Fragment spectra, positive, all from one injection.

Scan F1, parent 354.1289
354.130=56% [C16H21FN3O3S+ (precursor)]
279.096=15% [C14H16FN2OS+ (C2H5NO2 lost)]
253.080=100% [C15H13N2S+]
221.108=24% [C15H13N2+]
210.038=24% [C13H8NS+]
149.061=5%
87.044=5% [C4H7O2+]
84.081=17% [C5H10N+]
80.948=7%
77.107=4%
Annotation: C16H21FN3O3S+ fits the precursor and fragments; [M+H]+ of C16H20FN3O3S. Structure not assigned. Observed at 825 s.

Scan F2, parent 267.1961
267.196=23% [C16H27O3+ (precursor)]
249.185=49% [C16H25O2+ (H2O lost)]
231.175=44% [C16H23O+ (2 H2O lost)]
213.165=100% [C16H21+ (3 H2O lost)]
193.106=24%
189.165=19% [C14H21+ (C2H6O3 lost)]
175.113=18%
147.117=19% [C11H15+]
110.084=18%
95.086=16% [C7H11+]
Annotation: The ion is C16H27O3+. Observed at 847 s.

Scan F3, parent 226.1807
196.134=28% [C11H18NO2+ (C2H6 lost)]
175.149=29%
149.060=43%
109.102=65% [C8H13+]
95.086=100% [C7H11+]
83.086=44% [C6H11+]
81.070=45% [C6H9+]
69.070=26% [C5H9+]
67.054=33% [C5H7+]
58.066=78% [C3H8N+]
Annotation: The ion is C13H24NO2+. Observed at 948 s.

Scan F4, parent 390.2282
390.226=5% [C22H32NO5+ (precursor)]
223.133=12% [C13H19O3+]
191.107=100% [C12H15O2+]
161.097=8% [C11H13O+]
149.061=4%
149.024=4%
135.081=57% [C9H11O+]
107.049=6% [C7H7O+]
89.060=5%
80.948=11%
Annotation: Likely formula C22H28O5 ([M+NH4]+, ion C22H32NO5+). Class: Benzene and substituted derivatives. Observed at 958 s.
Candidates for C22H28O5 [M+NH4]+, with the chance of each: COCC(O)COc1ccc(C(C)(C)c2ccc(OCC3CO3)cc2)cc1 0.46 | COC(CO)COc1ccc(C(C)(C)c2ccc(OCC3CO3)cc2)cc1 0.10 | other 0.44

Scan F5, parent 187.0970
155.107=10%
155.086=14%
127.039=11% [C6H7O3+ (C3H8O lost)]
113.024=16% [C5H5O3+ (C4H10O lost)]
109.102=100% [C8H13+ (CH2O4 lost)]
95.086=16% [C7H11+ (C2H4O4 lost)]
88.022=29%
83.086=11% [C6H11+]
81.070=12% [C6H9+]
67.055=63% [C5H7+]
Annotation: The ion is C9H15O4+. Observed at 1001 s.

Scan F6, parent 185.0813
173.118=9%
145.102=10%
127.040=11% [C6H7O3+ (C3H6O lost)]
113.024=22% [C5H5O3+ (C4H8O lost)]
109.102=100%
95.086=19% [C7H11+ (C2H2O4 lost)]
88.022=40%
83.086=17% [C6H11+]
81.070=16% [C6H9+]
67.055=60% [C5H7+]
Annotation: The ion is C9H13O4+. Observed at 1036 s.

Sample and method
Acquired on: Q Exactive
Preparation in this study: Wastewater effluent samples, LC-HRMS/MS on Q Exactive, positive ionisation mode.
Material: wastewater effluent
Method: positive mode LC-MS/MS Q Exactive
Title: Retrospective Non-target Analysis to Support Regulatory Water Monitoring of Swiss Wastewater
Keywords: wastewater, wastewater effluent
Accession: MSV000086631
